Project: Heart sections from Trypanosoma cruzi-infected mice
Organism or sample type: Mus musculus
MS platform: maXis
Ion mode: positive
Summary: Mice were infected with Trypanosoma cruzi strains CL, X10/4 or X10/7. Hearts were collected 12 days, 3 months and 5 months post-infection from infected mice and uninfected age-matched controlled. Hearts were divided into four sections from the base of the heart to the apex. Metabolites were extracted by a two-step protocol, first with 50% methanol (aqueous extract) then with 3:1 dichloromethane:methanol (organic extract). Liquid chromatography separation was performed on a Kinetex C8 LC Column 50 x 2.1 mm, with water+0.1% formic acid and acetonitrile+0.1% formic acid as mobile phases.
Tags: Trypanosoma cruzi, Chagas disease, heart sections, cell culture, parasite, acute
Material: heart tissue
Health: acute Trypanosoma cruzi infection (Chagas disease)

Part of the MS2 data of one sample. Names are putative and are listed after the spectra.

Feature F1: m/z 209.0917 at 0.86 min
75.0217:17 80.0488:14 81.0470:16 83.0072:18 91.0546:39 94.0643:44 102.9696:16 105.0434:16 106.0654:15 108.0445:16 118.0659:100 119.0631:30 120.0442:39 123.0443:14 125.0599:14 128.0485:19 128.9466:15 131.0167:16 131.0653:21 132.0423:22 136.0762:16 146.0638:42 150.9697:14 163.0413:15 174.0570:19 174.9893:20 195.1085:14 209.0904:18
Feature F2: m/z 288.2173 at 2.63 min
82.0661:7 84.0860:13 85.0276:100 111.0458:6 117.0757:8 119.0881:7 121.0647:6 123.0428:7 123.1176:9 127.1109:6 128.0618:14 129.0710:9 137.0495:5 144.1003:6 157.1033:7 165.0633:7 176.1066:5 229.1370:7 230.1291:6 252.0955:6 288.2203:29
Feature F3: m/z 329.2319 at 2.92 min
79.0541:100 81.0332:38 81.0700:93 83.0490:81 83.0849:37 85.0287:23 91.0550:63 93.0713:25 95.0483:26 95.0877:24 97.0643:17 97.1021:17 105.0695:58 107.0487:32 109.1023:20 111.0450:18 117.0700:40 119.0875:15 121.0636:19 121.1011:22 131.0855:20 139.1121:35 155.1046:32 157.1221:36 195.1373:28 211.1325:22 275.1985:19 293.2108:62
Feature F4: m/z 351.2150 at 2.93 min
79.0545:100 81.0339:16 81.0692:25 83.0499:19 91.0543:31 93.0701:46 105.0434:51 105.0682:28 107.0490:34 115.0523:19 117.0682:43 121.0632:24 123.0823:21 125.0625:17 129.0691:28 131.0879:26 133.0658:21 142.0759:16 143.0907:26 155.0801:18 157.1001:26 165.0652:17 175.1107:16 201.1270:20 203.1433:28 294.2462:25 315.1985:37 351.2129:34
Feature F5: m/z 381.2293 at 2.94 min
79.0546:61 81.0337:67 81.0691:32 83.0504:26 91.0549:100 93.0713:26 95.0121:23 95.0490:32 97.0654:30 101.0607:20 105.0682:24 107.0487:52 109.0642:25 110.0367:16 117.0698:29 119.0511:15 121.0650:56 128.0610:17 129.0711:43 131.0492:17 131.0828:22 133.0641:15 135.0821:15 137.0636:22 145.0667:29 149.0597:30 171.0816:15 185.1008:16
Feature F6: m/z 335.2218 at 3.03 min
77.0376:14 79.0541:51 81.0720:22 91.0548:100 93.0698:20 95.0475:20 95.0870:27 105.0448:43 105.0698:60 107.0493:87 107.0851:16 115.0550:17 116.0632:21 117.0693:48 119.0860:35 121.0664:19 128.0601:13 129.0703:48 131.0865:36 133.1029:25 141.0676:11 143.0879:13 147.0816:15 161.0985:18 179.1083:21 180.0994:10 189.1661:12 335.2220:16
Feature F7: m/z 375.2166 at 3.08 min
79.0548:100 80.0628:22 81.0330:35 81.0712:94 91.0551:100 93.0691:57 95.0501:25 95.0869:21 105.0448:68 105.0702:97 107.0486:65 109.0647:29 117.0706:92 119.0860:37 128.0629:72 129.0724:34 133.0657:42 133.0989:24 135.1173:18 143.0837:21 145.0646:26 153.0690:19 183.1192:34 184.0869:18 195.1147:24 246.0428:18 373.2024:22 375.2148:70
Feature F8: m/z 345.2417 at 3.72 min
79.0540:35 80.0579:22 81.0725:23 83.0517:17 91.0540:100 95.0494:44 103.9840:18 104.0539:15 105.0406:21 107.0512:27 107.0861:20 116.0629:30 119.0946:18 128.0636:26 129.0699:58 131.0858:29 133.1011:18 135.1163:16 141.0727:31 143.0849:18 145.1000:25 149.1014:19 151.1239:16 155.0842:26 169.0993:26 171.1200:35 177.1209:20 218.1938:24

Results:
F1 (209.0917): Composition C10H13N2O3+; not identified further.
Peaks:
  80.0488 C5H6N+ (loss of C5H7NO3)
  91.0546 C7H7+ (loss of C3H6N2O3)
  94.0643 C6H8N+ (loss of C4H5NO3)
  105.0434 C6H5N2+ (loss of C4H8O3)
  106.0654 C7H8N+ (loss of C3H5NO3)
  108.0445 C6H6NO+ (loss of C4H7NO2)
  118.0659 C8H8N+ (loss of C2H5NO3)
  120.0442 C7H6NO+ (loss of C3H7NO2)
  123.0443 C7H7O2+ (loss of C3H6N2O)
  125.0599 C7H9O2+ (loss of C3H4N2O)
  128.0485 C9H6N+ (loss of CH7NO3)
  136.0762 C8H10NO+ (loss of C2H3NO2)
  174.0570 C10H8NO2+ (loss of H2O + NH3)
  209.0904 C10H13N2O3+ precursor
Candidates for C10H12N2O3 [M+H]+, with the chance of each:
  Kynurenine, Nc1ccccc1C(=O)CC(N)C(=O)O: 0.35
  something else: 0.65
F2 (288.2173): Composition C15H30NO4+; not identified further. Class: Fatty Acyls. Estimated probability 0.97.
Peaks:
  82.0661 C5H8N+
  85.0276 C4H5O2+
  111.0458 C6H7O2+ (loss of C9H23NO2)
  121.0647 C8H9O+ (loss of C7H21NO3)
  123.0428 C7H7O2+ (loss of C8H23NO2)
  123.1176 C9H15+ (loss of C6H15NO4)
  127.1109 C8H15O+ (loss of C7H15NO3)
  129.0710 C10H9+ (loss of C5H21NO4)
  144.1003 C7H14NO2+ (loss of C8H16O2)
  288.2203 C15H30NO4+ precursor
F3 (329.2319): Composition C18H33O5+; not identified further. Estimated probability 0.99.
Peaks:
  79.0541 C6H7+
  81.0332 C5H5O+
  81.0700 C6H9+
  83.0490 C5H7O+
  83.0849 C6H11+
  85.0287 C4H5O2+
  91.0550 C7H7+
  93.0713 C7H9+
  95.0483 C6H7O+
  97.0643 C6H9O+
  97.1021 C7H13+
  105.0695 C8H9+
  107.0487 C7H7O+
  109.1023 C8H13+
  111.0450 C6H7O2+
  117.0700 C9H9+
  119.0875 C9H11+
  121.0636 C8H9O+
  121.1011 C9H13+
  131.0855 C10H11+ (loss of C8H22O5)
  139.1121 C9H15O+ (loss of C9H18O4)
  157.1221 C9H17O2+ (loss of C9H16O3)
  195.1373 C12H19O2+ (loss of C6H14O3)
  211.1325 C12H19O3+ (loss of C6H14O2)
  275.1985 C18H27O2+ (loss of 3 H2O)
  293.2108 C18H29O3+ (loss of 2 H2O)
F4 (351.2150): Composition C18H32NaO5+; not identified further. This ion alone may not settle the call. Estimated probability 0.97.
Peaks:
  79.0545 C6H7+
  81.0339 C5H5O+
  83.0499 C5H7O+
  91.0543 C7H7+
  93.0701 C7H9+
  107.0490 C7H7O+
  123.0823 C8H11O+
  133.0658 C9H9O+
  201.1270 C12H18NaO+ (loss of C6H14O4)
  203.1433 C12H20NaO+ (loss of C6H12O4)
  351.2129 C18H32NaO5+ precursor
F5 (381.2293): Composition C21H33O6+; not identified further.
Peaks:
  79.0546 C6H7+
  81.0337 C5H5O+
  81.0691 C6H9+
  83.0504 C5H7O+
  91.0549 C7H7+
  93.0713 C7H9+
  95.0121 C5H3O2+
  95.0490 C6H7O+
  97.0654 C6H9O+
  101.0607 C5H9O2+
  105.0682 C8H9+
  107.0487 C7H7O+
  109.0642 C7H9O+
  117.0698 C9H9+
  119.0511 C8H7O+
  121.0650 C8H9O+
  129.0711 C10H9+
  131.0492 C9H7O+
  133.0641 C9H9O+
  135.0821 C9H11O+
  145.0667 C10H9O+
  149.0597 C9H9O2+
  171.0816 C12H11O+
F6 (335.2218): Composition C20H31O4+; not identified further. Estimated probability 1.00.
Peaks:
  77.0376 C6H5+
  79.0541 C6H7+
  91.0548 C7H7+
  93.0698 C7H9+
  95.0475 C6H7O+
  95.0870 C7H11+
  105.0698 C8H9+
  107.0493 C7H7O+
  107.0851 C8H11+
  115.0550 C9H7+
  117.0693 C9H9+
  119.0860 C9H11+
  121.0664 C8H9O+
  129.0703 C10H9+
  131.0865 C10H11+
  133.1029 C10H13+
  147.0816 C10H11O+ (loss of C10H20O3)
  179.1083 C11H15O2+ (loss of C9H16O2)
  189.1661 C14H21+ (loss of C6H10O4)
  335.2220 C20H31O4+ precursor
F7 (375.2166): Ion C22H31O5+, likely [M+H]+ of C22H30O5; structure open. Estimated probability 0.78.
Peaks:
  79.0548 C6H7+
  81.0330 C5H5O+
  81.0712 C6H9+
  91.0551 C7H7+
  93.0691 C7H9+
  95.0501 C6H7O+
  95.0869 C7H11+
  105.0702 C8H9+
  107.0486 C7H7O+
  109.0647 C7H9O+
  117.0706 C9H9+
  119.0860 C9H11+
  133.0657 C9H9O+
  135.1173 C10H15+
  145.0646 C10H9O+
  153.0690 C12H9+
  183.1192 C14H15+ (loss of C8H16O5)
  375.2148 C22H31O5+ precursor
F8 (345.2417): Composition C22H33O3+; not identified further. Estimated probability 0.91.
Peaks:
  79.0540 C6H7+
  91.0540 C7H7+
  95.0494 C6H7O+
  107.0861 C8H11+
  129.0699 C10H9+
  131.0858 C10H11+
  133.1011 C10H13+
  135.1163 C10H15+
  143.0849 C11H11+
  145.1000 C11H13+
  155.0842 C12H11+ (loss of C10H22O3)
